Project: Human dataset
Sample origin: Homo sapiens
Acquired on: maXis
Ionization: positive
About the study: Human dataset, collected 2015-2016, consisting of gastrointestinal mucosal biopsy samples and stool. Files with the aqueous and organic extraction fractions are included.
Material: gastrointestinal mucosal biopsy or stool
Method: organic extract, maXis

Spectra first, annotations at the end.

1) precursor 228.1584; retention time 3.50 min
{"msms": {"228.157": [38, "precursor"], "211.147": 8, "200.162": [15, "C11H22NO2+"], "183.139": 27, "182.154": [39, "C11H20NO+"], "175.027": 7, "172.097": [24, "C8H14NO3+"], "154.085": [53, "C8H12NO2+"], "152.106": [8, "C9H14NO+"], "144.100": [28, "C7H14NO2+"], "142.092": 10, "141.090": [100, "C8H13O2+"], "140.143": [10, "C9H18N+"], "140.103": 11, "137.058": 11, "136.077": 12, "127.100": 6, "126.091": [12, "C7H12NO+"], "116.031": 10, "114.090": [7, "C6H12NO+"], "114.055": [11, "C5H8NO2+"], "112.076": [21, "C6H10NO+"], "109.065": [13, "C7H9O+"], "108.080": [7, "C7H10N+"], "102.024": 7, "99.080": [23, "C6H11O+"], "98.094": 13, "96.081": [9, "C6H10N+"]}}
2) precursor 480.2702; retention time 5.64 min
{"msms": {"341.256": 4, "340.256": 26, "339.251": [100, "C20H35O4+"], "338.275": 2, "337.273": [7, "C21H37O3+"], "306.277": 2, "281.265": 2, "280.262": [13, "C18H34NO+"], "263.233": 2, "238.223": 4, "237.219": [7, "C16H29O+"], "219.211": [4, "C16H27+"], "163.145": 5, "155.137": 2, "155.027": 2, "153.127": 3, "149.132": [4, "C11H17+"], "139.111": 2, "137.131": [5, "C10H17+"], "136.116": 3, "135.116": [9, "C10H15+"], "123.115": 2, "121.101": [8, "C9H13+"], "111.121": 2, "111.076": 2, "109.103": 3, "107.084": [5, "C8H11+"], "95.086": 3}}
3) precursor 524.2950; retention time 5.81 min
{"msms": {"483.243": 3, "387.287": 8, "363.285": 5, "352.281": 11, "341.288": 5, "340.291": 20, "339.286": [100, "C21H39O3+"], "339.233": 2, "339.203": 3, "306.282": 2, "266.038": 2, "265.252": [6, "C18H33O+"], "247.240": [6, "C18H31+"], "225.905": 2, "184.071": 7, "173.023": 5, "165.162": [7, "C12H21+"], "163.145": 3, "160.997": 2, "149.130": 9, "139.114": 2, "135.118": [5, "C10H15+"], "125.094": 4, "123.115": 3, "121.101": 3, "111.115": 3, "110.113": 2, "109.102": 5}}
4) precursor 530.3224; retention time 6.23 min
{"msms": {"391.309": 6, "390.308": 30, "389.375": 4, "389.302": [100, "C25H41O3+"], "358.311": [8, "C24H40NO+"], "342.308": 5, "339.215": 5, "337.201": 7, "277.184": 4, "217.155": 5, "203.177": [6, "C15H23+"], "189.161": 5, "185.137": 7, "178.122": [4, "C11H16NO+"], "173.020": [7, "C3H10O6P+"], "171.114": 6, "157.048": [5, "C7H9O4+"], "147.117": [4, "C11H15+"], "145.098": 6, "135.116": [6, "C10H15+"], "133.102": [7, "C10H13+"], "131.085": [6, "C10H11+"], "119.084": [10, "C9H11+"], "117.071": [6, "C9H9+"], "109.101": [7, "C8H13+"], "107.086": [7, "C8H11+"], "105.071": [7, "C8H9+"], "95.086": [7, "C7H11+"]}}
5) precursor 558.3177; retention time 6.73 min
{"msms": {"478.063": 5, "419.298": 8, "418.301": 31, "417.298": [100, "C26H41O4+"], "337.204": 4, "329.879": 5, "241.161": 5, "217.987": 4, "217.160": 4, "203.178": [6, "C15H23+"], "199.163": 4, "189.159": 5, "184.070": 10, "175.148": [6, "C13H19+"], "171.114": 6, "163.147": [7, "C12H19+"], "161.129": 8, "148.089": 5, "145.101": [5, "C11H13+"], "139.120": 4, "131.084": [4, "C10H11+"], "127.062": 5, "121.099": 7, "119.088": 10, "107.083": 7, "105.068": [7, "C8H9+"], "93.070": [11, "C7H9+"], "91.052": 7}}
6) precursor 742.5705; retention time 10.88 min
{"msms": {"742.576": [5, "precursor"], "740.557": 2, "684.500": 4, "683.498": [6, "C39H72O7P+"], "605.643": 2, "605.548": [18, "C39H73O4+"], "604.541": [5, "C35H75NO4P+"], "603.531": [22, "C39H71O4+"], "602.512": 1, "560.506": 1, "537.522": [4, "C35H69O3+"], "341.306": 1, "337.273": 1, "310.311": 3, "308.291": 3, "279.269": 1, "267.272": 1, "245.223": 1, "239.233": 1, "185.076": 4, "184.073": 100, "165.163": 1, "149.138": 1, "146.979": 3, "135.115": 2, "124.999": 4, "123.115": 2, "109.102": 2}}
7) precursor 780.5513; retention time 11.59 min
{"msms": {"780.548": [8, "precursor"], "778.531": 9, "723.485": 3, "722.473": 2, "721.476": 4, "720.464": 2, "719.455": 5, "639.564": 3, "599.496": 5, "598.491": 4, "597.479": 10, "596.470": 4, "595.470": 7, "577.511": 2, "575.499": 4, "573.492": 3, "391.320": 2, "390.307": 5, "389.302": [13, "C25H41O3+"], "387.286": 3, "307.296": 3, "294.312": 4, "185.076": 5, "184.072": 100, "146.980": 23, "131.085": 2, "121.101": 2, "107.086": 2}}
8) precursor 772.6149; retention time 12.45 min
{"msms": {"772.613": [6, "precursor"], "770.552": 2, "769.564": 3, "731.489": 3, "633.571": 6, "632.571": [8, "C37H79NO4P+"], "631.569": [13, "C41H75O4+"], "630.550": 6, "629.548": [8, "C41H73O4+"], "628.532": 5, "606.561": 3, "594.579": [4, "C38H76NO3+"], "576.584": 2, "504.351": 3, "385.281": 2, "339.310": 3, "338.167": 3, "312.327": 2, "307.300": 3, "187.143": 3, "186.075": 2, "185.076": 12, "184.073": 100, "164.008": 6, "161.129": 3, "137.135": 3, "120.967": 4, "105.069": 3}}

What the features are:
1 (228.1584): Ion C12H22NO3+, likely [M+H]+ of C12H21NO3; structure open.
2 (480.2702): Lipid PE 17:1 (C22H42NO8P, [M+H]+); chains and positions are not fixed.
3 (524.2950): The ion is C24H47NO9P+. Likely class: Glycerophospholipids.
4 (530.3224): lysophosphatidylethanolamine; LPE 22:4; C27H48NO7P; [M+H]+.
5 (558.3177): The ion is C28H49NO8P+. Likely class: Glycerophospholipids.
6 (742.5705): Ion C42H81NO7P+, likely [M+H]+ of C42H80NO7P; structure open. Likely class: Glycerophospholipids.
7 (780.5513): Ion C44H79NO8P+, likely [M+H]+ of C44H78NO8P; structure open. Likely class: Glycerophospholipids.
8 (772.6149): Level 3: PC O-36:2 | C44H86NO7P | [M+H]+.
